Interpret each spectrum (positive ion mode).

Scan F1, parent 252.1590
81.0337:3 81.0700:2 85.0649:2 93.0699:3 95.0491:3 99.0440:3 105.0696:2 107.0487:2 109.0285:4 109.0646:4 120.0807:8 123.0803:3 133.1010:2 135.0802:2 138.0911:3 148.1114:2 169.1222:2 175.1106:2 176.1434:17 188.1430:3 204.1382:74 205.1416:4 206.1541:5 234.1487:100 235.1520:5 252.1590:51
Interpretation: Likely formula C14H21NO3 ([M+H]+, ion C14H22NO3+). Confidence 0.92. Elutes at 107 s.
Annotated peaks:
  109.0285 C6H5O2+
  120.0807 C8H10N+
  176.1434 C12H18N+ (C2H4O3 lost)
  204.1382 C13H18NO+ (CH4O2 lost)
  206.1541 C13H20NO+ (CH2O2 lost)
  234.1487 C14H20NO2+ (H2O lost)
  252.1590 C14H22NO3+ (precursor)

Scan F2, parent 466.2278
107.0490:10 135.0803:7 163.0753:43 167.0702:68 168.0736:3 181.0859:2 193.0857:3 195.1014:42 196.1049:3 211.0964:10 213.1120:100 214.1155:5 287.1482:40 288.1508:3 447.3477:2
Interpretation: Likely formula C20H32O11 ([M+NH4]+, ion C20H36NO11+). Confidence 1.00. Elutes at 109 s.
Candidates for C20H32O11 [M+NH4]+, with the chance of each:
  COc1cc(CCCO)cc(OC)c1OC(CO)COC1OC(CO)C(O)C(O)C1O (in silico) (0.14)
  COc1cc(OC(CO)COC2OC(CO)C(O)C(O)C2O)c(OC)cc1CCCO (0.06)
  other (0.80)
Annotated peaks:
  107.0490 C7H7O+
  135.0803 C9H11O+
  163.0753 C10H11O2+
  167.0702 C9H11O3+
  195.1014 C11H15O3+
  211.0964 C11H15O4+
  213.1120 C11H17O4+
  287.1482 C14H23O6+

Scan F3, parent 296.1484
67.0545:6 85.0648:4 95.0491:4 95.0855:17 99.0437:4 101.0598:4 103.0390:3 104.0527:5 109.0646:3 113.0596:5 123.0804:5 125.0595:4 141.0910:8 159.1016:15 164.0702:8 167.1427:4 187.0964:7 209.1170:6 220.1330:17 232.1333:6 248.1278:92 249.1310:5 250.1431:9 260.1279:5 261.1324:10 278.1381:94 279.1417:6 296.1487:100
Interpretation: Likely formula C15H21NO5 ([M+H]+, ion C15H22NO5+). Confidence 0.84. Elutes at 109 s.
Candidates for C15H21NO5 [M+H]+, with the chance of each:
  Streptoglutarimide G, CC(CO)C1OC(CC2CC(=O)N=C(O)C2)=CC(=O)C1C (0.33)
  CC12OC(=O)C1(C(O)C1C=CCCC1)NC(=O)C2CCO (0.10)
  Streptoglutarimide D, CC(CO)CC1(C)OC(CC2CC(=O)NC(=O)C2)=CC1=O (0.03)
  CC1C=C(C(O)CC2CC(=O)N=C(O)C2)C(=O)C(CO)C1 (in silico) (0.03)
  other (0.51)
Annotated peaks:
  67.0545 C5H7+
  95.0491 C6H7O+
  95.0855 C7H11+
  99.0437 C5H7O2+
  113.0596 C6H9O2+
  123.0804 C8H11O+
  125.0595 C7H9O2+
  141.0910 C8H13O2+
  159.1016 C8H15O3+
  164.0702 C9H10NO2+
  187.0964 C9H15O4+
  209.1170 C12H17O3+ (C3H5NO2 lost)
  220.1330 C13H18NO2+ (C2H4O3 lost)
  232.1333 C14H18NO2+ (CH2O2 + H2O lost)
  248.1278 C14H18NO3+ (CH4O2 lost)
  250.1431 C14H20NO3+ (CH2O2 lost)
  260.1279 C15H18NO3+ (2 H2O lost)
  278.1381 C15H20NO4+ (H2O lost)
  296.1487 C15H22NO5+ (precursor)

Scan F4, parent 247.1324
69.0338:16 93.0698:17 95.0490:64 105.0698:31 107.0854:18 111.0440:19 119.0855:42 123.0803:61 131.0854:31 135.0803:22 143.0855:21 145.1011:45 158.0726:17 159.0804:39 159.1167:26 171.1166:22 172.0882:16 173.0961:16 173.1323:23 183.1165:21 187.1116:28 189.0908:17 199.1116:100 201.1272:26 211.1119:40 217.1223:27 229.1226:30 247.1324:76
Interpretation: The ion is C15H19O3+. Confidence 1.00. Elutes at 111 s.
Annotated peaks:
  69.0338 C4H5O+
  93.0698 C7H9+
  95.0490 C6H7O+
  105.0698 C8H9+
  107.0854 C8H11+
  111.0440 C6H7O2+
  119.0855 C9H11+
  123.0803 C8H11O+
  131.0854 C10H11+
  135.0803 C9H11O+
  143.0855 C11H11+
  145.1011 C11H13+
  158.0726 C11H10O+•
  159.0804 C11H11O+ (C4H8O2 lost)
  159.1167 C12H15+ (C3H4O3 lost)
  171.1166 C13H15+ (C2H4O3 lost)
  172.0882 C12H12O+•
  173.0961 C12H13O+ (C3H6O2 lost)
  173.1323 C13H17+ (C2H2O3 lost)
  183.1165 C14H15+ (CH2O2 + H2O lost)
  187.1116 C13H15O+ (C2H4O2 lost)
  189.0908 C12H13O2+ (C3H6O lost)
  199.1116 C14H15O+ (CH4O2 lost)
  201.1272 C14H17O+ (CH2O2 lost)
  211.1119 C15H15O+ (2 H2O lost)
  217.1223 C14H17O2+ (CH2O lost)
  229.1226 C15H17O2+ (H2O lost)
  247.1324 C15H19O3+ (precursor)

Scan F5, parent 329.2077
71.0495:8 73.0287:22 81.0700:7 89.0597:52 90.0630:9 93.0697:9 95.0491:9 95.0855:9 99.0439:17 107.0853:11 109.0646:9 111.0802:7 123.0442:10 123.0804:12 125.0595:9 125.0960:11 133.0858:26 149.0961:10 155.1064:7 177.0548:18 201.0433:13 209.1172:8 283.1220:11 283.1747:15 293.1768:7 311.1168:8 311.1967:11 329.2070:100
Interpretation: The ion is C16H29N2O5+. Possibly formed in the source. Confidence 0.95. Elutes at 116 s.
Annotated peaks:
  71.0495 C4H7O+
  73.0287 C3H5O2+
  81.0700 C6H9+
  89.0597 C4H9O2+
  93.0697 C7H9+
  95.0491 C6H7O+
  95.0855 C7H11+
  99.0439 C5H7O2+
  107.0853 C8H11+
  109.0646 C7H9O+
  111.0802 C7H11O+
  123.0442 C7H7O2+
  123.0804 C8H11O+
  125.0595 C7H9O2+
  125.0960 C8H13O+
  133.0858 C6H13O3+
  149.0961 C10H13O+
  155.1064 C9H15O2+
  177.0548 C10H9O3+
  209.1172 C12H17O3+
  311.1967 C16H27N2O4+ (H2O lost)
  329.2070 C16H29N2O5+ (precursor)

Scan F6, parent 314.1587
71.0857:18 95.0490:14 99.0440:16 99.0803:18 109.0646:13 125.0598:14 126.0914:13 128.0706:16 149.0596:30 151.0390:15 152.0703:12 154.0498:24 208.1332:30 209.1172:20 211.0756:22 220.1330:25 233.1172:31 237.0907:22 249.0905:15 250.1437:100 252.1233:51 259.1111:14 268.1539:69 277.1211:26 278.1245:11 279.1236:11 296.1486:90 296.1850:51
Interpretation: Likely formula C15H23NO6 ([M+H]+, ion C15H24NO6+). Confidence 0.91. Elutes at 118 s.
Annotated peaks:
  71.0857 C5H11+
  95.0490 C6H7O+
  99.0440 C5H7O2+
  99.0803 C6H11O+
  109.0646 C7H9O+
  125.0598 C7H9O2+
  126.0914 C7H12NO+
  128.0706 C6H10NO2+
  149.0596 C9H9O2+
  151.0390 C8H7O3+
  152.0703 C8H10NO2+
  154.0498 C7H8NO3+
  208.1332 C12H18NO2+
  209.1172 C12H17O3+
  211.0756 C14H11O2+
  220.1330 C13H18NO2+ (C2H6O4 lost)
  233.1172 C14H17O3+ (CH7NO3 lost)
  250.1437 C14H20NO3+ (CH2O2 + H2O lost)
  252.1233 C13H18NO4+ (C2H6O2 lost)
  268.1539 C14H22NO4+ (CH2O2 lost)
  279.1236 C15H19O5+ (H2O + NH3 lost)
  296.1486 C15H22NO5+ (H2O lost)

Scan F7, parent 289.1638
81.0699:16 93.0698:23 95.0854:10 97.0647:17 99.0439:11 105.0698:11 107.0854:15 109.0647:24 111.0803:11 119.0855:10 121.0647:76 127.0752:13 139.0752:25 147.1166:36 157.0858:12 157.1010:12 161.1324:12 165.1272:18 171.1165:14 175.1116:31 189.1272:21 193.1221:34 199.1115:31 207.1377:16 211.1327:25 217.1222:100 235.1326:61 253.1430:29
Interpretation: Likely formula C14H24O6 ([M+H]+, ion C14H25O6+). Confidence 0.99. Elutes at 118 s.
Candidates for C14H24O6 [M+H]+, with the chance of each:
  3,10-dihydroxy-4,9-dimethyldodec-6-enedioic acid, CC(CC=CCC(C)C(O)CC(=O)O)C(O)CC(=O)O (0.30)
  other (0.70)
Annotated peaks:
  81.0699 C6H9+
  93.0698 C7H9+
  95.0854 C7H11+
  97.0647 C6H9O+
  99.0439 C5H7O2+
  105.0698 C8H9+
  107.0854 C8H11+
  109.0647 C7H9O+
  111.0803 C7H11O+
  119.0855 C9H11+
  121.0647 C8H9O+
  127.0752 C7H11O2+
  139.0752 C8H11O2+
  147.1166 C11H15+
  157.0858 C8H13O3+
  157.1010 C12H13+
  161.1324 C12H17+
  165.1272 C11H17O+
  171.1165 C13H15+
  175.1116 C12H15O+
  189.1272 C13H17O+
  193.1221 C12H17O2+ (C2H8O4 lost)
  199.1115 C14H15O+ (H10O5 lost)
  207.1377 C13H19O2+ (CH6O4 lost)
  211.1327 C12H19O3+ (C2H6O3 lost)
  217.1222 C14H17O2+ (H8O4 lost)
  235.1326 C14H19O3+ (3 H2O lost)
  253.1430 C14H21O4+ (2 H2O lost)

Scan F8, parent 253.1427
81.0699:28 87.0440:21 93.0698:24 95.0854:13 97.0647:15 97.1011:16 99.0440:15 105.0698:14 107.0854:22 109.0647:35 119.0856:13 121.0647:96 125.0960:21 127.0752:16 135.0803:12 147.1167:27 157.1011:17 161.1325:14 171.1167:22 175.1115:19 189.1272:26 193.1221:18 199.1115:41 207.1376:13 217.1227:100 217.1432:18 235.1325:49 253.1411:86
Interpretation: No confident match or formula. Elutes at 118 s.

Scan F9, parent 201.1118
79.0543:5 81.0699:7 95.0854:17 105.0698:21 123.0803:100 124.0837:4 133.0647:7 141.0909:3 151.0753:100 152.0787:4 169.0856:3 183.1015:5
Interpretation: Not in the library, but it fragments like Cantharidin (CC12C(=O)OC(=O)C1(C)C1CCC2O1) offset by +4.0313 = +H4. Ion C10H17O4+, neutral C10H16O4. Treat the relationship as a lead only. Elutes at 118 s.
Annotated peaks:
  79.0543 C6H7+
  81.0699 C6H9+
  95.0854 C7H11+
  105.0698 C8H9+ (C2H8O4 lost)
  123.0803 C8H11O+ (C2H6O3 lost)
  133.0647 C9H9O+ (CH8O3 lost)
  141.0909 C8H13O2+ (C2H4O2 lost)
  151.0753 C9H11O2+ (CH6O2 lost)
  169.0856 C9H13O3+ (CH4O lost)
  183.1015 C10H15O3+ (H2O lost)

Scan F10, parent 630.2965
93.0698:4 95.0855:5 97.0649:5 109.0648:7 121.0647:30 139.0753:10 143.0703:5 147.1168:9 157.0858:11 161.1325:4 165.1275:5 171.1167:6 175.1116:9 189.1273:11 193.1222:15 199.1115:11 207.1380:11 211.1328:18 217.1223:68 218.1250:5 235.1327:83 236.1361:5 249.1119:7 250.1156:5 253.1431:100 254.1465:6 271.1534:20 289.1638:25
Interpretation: Likely formula C26H44O16 ([M+NH4]+, ion C26H48NO16+). Confidence 0.99. Elutes at 119 s.
Candidates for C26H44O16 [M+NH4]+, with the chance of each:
  CC(CC=CCC(C)C(CC(=O)O)OC1OC(CO)C(O)C(O)C1O)C(CC(=O)O)OC1OC(CO)C(O)C(O)C1O (0.17)
  other (0.83)
Annotated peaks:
  93.0698 C7H9+
  95.0855 C7H11+
  97.0649 C6H9O+
  109.0648 C7H9O+
  121.0647 C8H9O+
  139.0753 C8H11O2+
  143.0703 C7H11O3+
  147.1168 C11H15+
  157.0858 C8H13O3+
  161.1325 C12H17+
  165.1275 C11H17O+
  171.1167 C13H15+
  175.1116 C12H15O+
  189.1273 C13H17O+
  193.1222 C12H17O2+
  199.1115 C14H15O+
  207.1380 C13H19O2+
  211.1328 C12H19O3+
  217.1223 C14H17O2+
  235.1327 C14H19O3+
  249.1119 C14H17O4+
  253.1431 C14H21O4+
  271.1534 C14H23O5+
  289.1638 C14H25O6+

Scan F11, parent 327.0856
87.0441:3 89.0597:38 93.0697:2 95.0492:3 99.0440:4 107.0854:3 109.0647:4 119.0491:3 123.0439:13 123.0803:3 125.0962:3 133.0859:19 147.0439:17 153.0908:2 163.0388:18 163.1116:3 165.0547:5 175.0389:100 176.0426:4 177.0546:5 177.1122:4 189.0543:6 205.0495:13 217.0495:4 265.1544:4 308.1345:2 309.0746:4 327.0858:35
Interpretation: The ion is C18H15O6+. Likely class: Flavonoids. Confidence 1.00. Elutes at 120 s.
Annotated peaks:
  123.0439 C7H7O2+
  147.0439 C9H7O2+
  163.0388 C9H7O3+
  165.0547 C9H9O3+
  175.0389 C10H7O3+
  177.0546 C10H9O3+
  189.0543 C11H9O3+
  205.0495 C11H9O4+
  217.0495 C12H9O4+
  327.0858 C18H15O6+ (precursor)

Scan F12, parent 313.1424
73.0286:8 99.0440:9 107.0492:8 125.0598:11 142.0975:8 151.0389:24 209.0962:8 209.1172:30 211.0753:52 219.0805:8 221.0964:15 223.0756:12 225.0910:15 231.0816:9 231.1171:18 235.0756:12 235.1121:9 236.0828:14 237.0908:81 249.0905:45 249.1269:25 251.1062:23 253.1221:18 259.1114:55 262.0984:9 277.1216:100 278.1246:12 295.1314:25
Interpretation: The ion is C19H21O4+. Confidence 1.00. Elutes at 120 s.
Annotated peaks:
  73.0286 C3H5O2+
  99.0440 C5H7O2+
  107.0492 C7H7O+
  125.0598 C7H9O2+
  151.0389 C8H7O3+
  209.0962 C15H13O+
  209.1172 C12H17O3+
  211.0753 C14H11O2+
  219.0805 C16H11O+ (C3H10O3 lost)
  221.0964 C16H13O+ (C3H8O3 lost)
  223.0756 C15H11O2+ (C4H10O2 lost)
  225.0910 C15H13O2+ (C4H8O2 lost)
  231.1171 C18H15+ (CH6O4 lost)
  235.0756 C16H11O2+ (C3H10O2 lost)
  235.1121 C17H15O+ (C2H6O3 lost)
  236.0828 C16H12O2+•
  237.0908 C16H13O2+ (C3H8O2 lost)
  249.0905 C17H13O2+ (C2H8O2 lost)
  249.1269 C18H17O+ (CH2O2 + H2O lost)
  251.1062 C17H15O2+ (C2H6O2 lost)
  253.1221 C17H17O2+ (C2H4O2 lost)
  259.1114 C19H15O+ (3 H2O lost)
  277.1216 C19H17O2+ (2 H2O lost)
  295.1314 C19H19O3+ (H2O lost)

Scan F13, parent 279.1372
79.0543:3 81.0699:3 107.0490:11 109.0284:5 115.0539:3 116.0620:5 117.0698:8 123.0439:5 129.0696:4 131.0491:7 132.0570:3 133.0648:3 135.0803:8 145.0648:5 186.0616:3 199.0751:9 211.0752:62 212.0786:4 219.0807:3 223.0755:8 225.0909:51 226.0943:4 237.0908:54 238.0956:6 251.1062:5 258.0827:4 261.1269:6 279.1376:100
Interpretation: Likely formula C19H18O2 ([M+H]+, ion C19H19O2+). Confidence 0.90. Elutes at 121 s.
Candidates, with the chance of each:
  Oc1ccc2cc1Oc1ccc(cc1)CCC=CC=CC2 as [M+H]+ (0.30)
  Oc1ccc2cc1Oc1ccc(cc1)CCC=CC(O)CC2 as [M+H-H2O]+ (0.05)
  other (0.65)
Annotated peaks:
  79.0543 C6H7+
  81.0699 C6H9+
  107.0490 C7H7O+
  109.0284 C6H5O2+
  115.0539 C9H7+
  117.0698 C9H9+
  123.0439 C7H7O2+
  129.0696 C10H9+
  131.0491 C9H7O+
  133.0648 C9H9O+
  135.0803 C9H11O+
  145.0648 C10H9O+
  199.0751 C13H11O2+ (C6H8 lost)
  211.0752 C14H11O2+ (C5H8 lost)
  219.0807 C16H11O+ (C3H8O lost)
  223.0755 C15H11O2+ (C4H8 lost)
  225.0909 C15H13O2+ (C4H6 lost)
  237.0908 C16H13O2+ (C3H6 lost)
  251.1062 C17H15O2+ (C2H4 lost)
  261.1269 C19H17O+ (H2O lost)
  279.1376 C19H19O2+ (precursor)

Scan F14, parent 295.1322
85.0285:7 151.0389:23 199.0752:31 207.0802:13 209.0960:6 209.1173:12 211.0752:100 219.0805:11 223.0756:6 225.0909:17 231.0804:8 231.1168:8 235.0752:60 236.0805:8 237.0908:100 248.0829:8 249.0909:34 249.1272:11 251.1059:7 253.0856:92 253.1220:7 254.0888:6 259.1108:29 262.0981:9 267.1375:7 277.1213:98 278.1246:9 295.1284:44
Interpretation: The ion is C19H19O3+. Possibly formed in the source. Confidence 1.00. Elutes at 122 s.
Annotated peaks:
  85.0285 C4H5O2+
  151.0389 C8H7O3+
  199.0752 C13H11O2+ (C6H8O lost)
  207.0802 C15H11O+ (C4H8O2 lost)
  209.0960 C15H13O+ (C4H6O2 lost)
  211.0752 C14H11O2+ (C5H8O lost)
  219.0805 C16H11O+ (C3H8O2 lost)
  223.0756 C15H11O2+ (C4H8O lost)
  225.0909 C15H13O2+ (C4H6O lost)
  231.0804 C17H11O+ (C2H8O2 lost)
  231.1168 C18H15+ (CH2O2 + H2O lost)
  235.0752 C16H11O2+ (C3H8O lost)
  237.0908 C16H13O2+ (C3H6O lost)
  249.0909 C17H13O2+ (C2H6O lost)
  249.1272 C18H17O+ (CH2O2 lost)
  251.1059 C17H15O2+ (C2H4O lost)
  253.0856 C16H13O3+ (C3H6 lost)
  253.1220 C17H17O2+ (C2H2O lost)
  259.1108 C19H15O+ (2 H2O lost)
  267.1375 C18H19O2+ (CO lost)
  277.1213 C19H17O2+ (H2O lost)

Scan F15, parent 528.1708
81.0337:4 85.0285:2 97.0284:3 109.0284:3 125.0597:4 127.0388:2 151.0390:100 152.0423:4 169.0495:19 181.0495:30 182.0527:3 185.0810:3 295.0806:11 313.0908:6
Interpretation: Likely formula C23H26O13 ([M+NH4]+, ion C23H30NO13+). Confidence 1.00. Elutes at 123 s.
Annotated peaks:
  81.0337 C5H5O+
  151.0390 C8H7O3+
  169.0495 C8H9O4+
  181.0495 C9H9O4+
  295.0806 C14H15O7+
  313.0908 C14H17O8+

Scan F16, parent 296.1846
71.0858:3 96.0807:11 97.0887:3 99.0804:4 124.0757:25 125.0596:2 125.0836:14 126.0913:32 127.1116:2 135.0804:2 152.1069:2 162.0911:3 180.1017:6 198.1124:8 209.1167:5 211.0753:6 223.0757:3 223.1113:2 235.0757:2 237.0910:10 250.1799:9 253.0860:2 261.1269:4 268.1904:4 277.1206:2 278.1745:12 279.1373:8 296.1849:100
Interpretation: The ion is C16H26NO4+. Confidence 0.98. Elutes at 125 s.
Annotated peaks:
  71.0858 C5H11+
  96.0807 C6H10N+
  99.0804 C6H11O+
  124.0757 C7H10NO+
  125.0596 C7H9O2+
  126.0913 C7H12NO+
  127.1116 C8H15O+
  135.0804 C9H11O+
  152.1069 C9H14NO+
  162.0911 C10H12NO+
  180.1017 C10H14NO2+
  198.1124 C10H16NO3+ (C6H10O lost)
  209.1167 C12H17O3+ (C4H9NO lost)
  250.1799 C15H24NO2+ (CH2O2 lost)
  268.1904 C15H26NO3+ (CO lost)
  278.1745 C16H24NO3+ (H2O lost)
  296.1849 C16H26NO4+ (precursor)

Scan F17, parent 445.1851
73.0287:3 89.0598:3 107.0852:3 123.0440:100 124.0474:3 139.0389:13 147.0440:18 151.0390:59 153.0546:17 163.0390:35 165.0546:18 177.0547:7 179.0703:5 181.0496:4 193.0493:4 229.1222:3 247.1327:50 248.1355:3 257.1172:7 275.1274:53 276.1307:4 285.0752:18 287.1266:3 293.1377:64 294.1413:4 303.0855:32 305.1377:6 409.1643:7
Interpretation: The ion is C24H29O8+. Confidence 0.97. Elutes at 125 s.
Annotated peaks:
  123.0440 C7H7O2+
  139.0389 C7H7O3+
  147.0440 C9H7O2+
  151.0390 C8H7O3+
  153.0546 C8H9O3+
  163.0390 C9H7O3+
  165.0546 C9H9O3+
  177.0547 C10H9O3+
  179.0703 C10H11O3+
  181.0496 C9H9O4+
  193.0493 C10H9O4+
  247.1327 C15H19O3+
  257.1172 C16H17O3+
  275.1274 C16H19O4+
  285.0752 C16H13O5+
  293.1377 C16H21O5+
  303.0855 C16H15O6+
  305.1377 C17H21O5+
  409.1643 C24H25O6+ (2 H2O lost)

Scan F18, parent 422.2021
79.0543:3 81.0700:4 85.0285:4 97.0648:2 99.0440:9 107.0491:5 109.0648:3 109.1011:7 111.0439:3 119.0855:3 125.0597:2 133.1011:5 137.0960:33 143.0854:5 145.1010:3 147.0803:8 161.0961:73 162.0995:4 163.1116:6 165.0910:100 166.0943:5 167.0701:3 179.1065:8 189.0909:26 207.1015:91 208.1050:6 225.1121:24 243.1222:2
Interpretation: Likely formula C18H28O10 ([M+NH4]+, ion C18H32NO10+). Confidence 0.99. Elutes at 126 s.
Candidates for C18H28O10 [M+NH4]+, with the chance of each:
  CC(=CC=CCC(C)C(O)CC(=O)O)C(=O)OC1OC(CO)C(O)C(O)C1O (0.06)
  CC(=CC=CCC(C)C(CC(=O)O)OC1OC(CO)C(O)C(O)C1O)C(=O)O (0.04)
  other (0.90)
Annotated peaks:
  99.0440 C5H7O2+
  107.0491 C7H7O+
  109.1011 C8H13+
  133.1011 C10H13+
  137.0960 C9H13O+
  143.0854 C11H11+
  147.0803 C10H11O+
  161.0961 C11H13O+
  163.1116 C11H15O+
  165.0910 C10H13O2+
  179.1065 C11H15O2+
  189.0909 C12H13O2+
  207.1015 C12H15O3+
  225.1121 C12H17O4+

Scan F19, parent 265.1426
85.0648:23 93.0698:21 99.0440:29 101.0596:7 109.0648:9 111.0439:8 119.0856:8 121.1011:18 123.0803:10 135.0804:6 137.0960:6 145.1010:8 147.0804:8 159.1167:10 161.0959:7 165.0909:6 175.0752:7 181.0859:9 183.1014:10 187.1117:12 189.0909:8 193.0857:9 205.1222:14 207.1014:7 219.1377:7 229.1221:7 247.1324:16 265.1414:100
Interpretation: No confident match or formula. Elutes at 127 s.

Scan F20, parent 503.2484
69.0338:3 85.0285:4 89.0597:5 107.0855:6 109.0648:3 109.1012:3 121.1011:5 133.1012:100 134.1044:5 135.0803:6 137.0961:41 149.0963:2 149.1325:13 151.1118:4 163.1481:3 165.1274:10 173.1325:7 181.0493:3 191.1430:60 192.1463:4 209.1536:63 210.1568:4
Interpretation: The ion is C24H39O11+. Likely class: Fatty Acyls. Confidence 1.00. Elutes at 129 s.
Annotated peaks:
  85.0285 C4H5O2+
  89.0597 C4H9O2+
  107.0855 C8H11+
  121.1011 C9H13+
  133.1012 C10H13+
  135.0803 C9H11O+
  137.0961 C9H13O+
  149.1325 C11H17+
  151.1118 C10H15O+
  165.1274 C11H17O+
  173.1325 C13H17+
  191.1430 C13H19O+
  209.1536 C13H21O2+

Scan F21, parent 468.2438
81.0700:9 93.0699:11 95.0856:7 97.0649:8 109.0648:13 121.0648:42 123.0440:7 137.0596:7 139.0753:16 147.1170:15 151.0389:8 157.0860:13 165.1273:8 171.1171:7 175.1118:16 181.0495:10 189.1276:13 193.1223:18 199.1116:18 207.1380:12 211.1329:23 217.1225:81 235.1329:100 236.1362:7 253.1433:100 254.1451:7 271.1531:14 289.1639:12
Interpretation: Likely formula C20H34O11 ([M+NH4]+, ion C20H38NO11+). Confidence 0.99. Elutes at 129 s.
Annotated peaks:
  81.0700 C6H9+
  93.0699 C7H9+
  95.0856 C7H11+
  97.0649 C6H9O+
  109.0648 C7H9O+
  121.0648 C8H9O+
  123.0440 C7H7O2+
  137.0596 C8H9O2+
  139.0753 C8H11O2+
  147.1170 C11H15+
  151.0389 C8H7O3+
  157.0860 C8H13O3+
  165.1273 C11H17O+
  171.1171 C13H15+
  175.1118 C12H15O+
  181.0495 C9H9O4+
  189.1276 C13H17O+
  193.1223 C12H17O2+
  199.1116 C14H15O+
  207.1380 C13H19O2+
  211.1329 C12H19O3+
  217.1225 C14H17O2+
  235.1329 C14H19O3+
  253.1433 C14H21O4+
  271.1531 C14H23O5+
  289.1639 C14H25O6+

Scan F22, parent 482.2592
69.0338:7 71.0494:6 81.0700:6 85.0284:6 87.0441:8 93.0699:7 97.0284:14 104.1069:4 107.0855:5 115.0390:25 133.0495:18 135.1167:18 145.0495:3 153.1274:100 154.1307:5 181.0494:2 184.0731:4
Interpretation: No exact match. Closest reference: a known compound, CC(O)C=CC1C(C)CC(OC2OC(COC3OCC(O)(CO)C3O)C(O)C(O)C2O)CC1(C)C ([M+NH4]+ 524.3065), shifted by -42.0470 (-C3H6). Ion C21H40NO11+, neutral C21H36O11. The scaffold is a hypothesis. Elutes at 130 s.
Annotated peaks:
  69.0338 C4H5O+
  81.0700 C6H9+
  85.0284 C4H5O2+
  87.0441 C4H7O2+
  93.0699 C7H9+
  97.0284 C5H5O2+
  107.0855 C8H11+
  115.0390 C5H7O3+
  133.0495 C5H9O4+
  135.1167 C10H15+
  145.0495 C6H9O4+
  153.1274 C10H17O+

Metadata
Source given for the study: environmental samples
Acquired on: Q Exactive
Study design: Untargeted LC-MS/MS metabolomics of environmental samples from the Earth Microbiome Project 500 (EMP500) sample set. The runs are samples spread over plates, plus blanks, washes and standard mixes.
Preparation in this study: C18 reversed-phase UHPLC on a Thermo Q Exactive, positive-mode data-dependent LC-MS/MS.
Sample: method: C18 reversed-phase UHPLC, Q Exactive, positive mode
Data set: EMP 500 Metabolomics
Tags: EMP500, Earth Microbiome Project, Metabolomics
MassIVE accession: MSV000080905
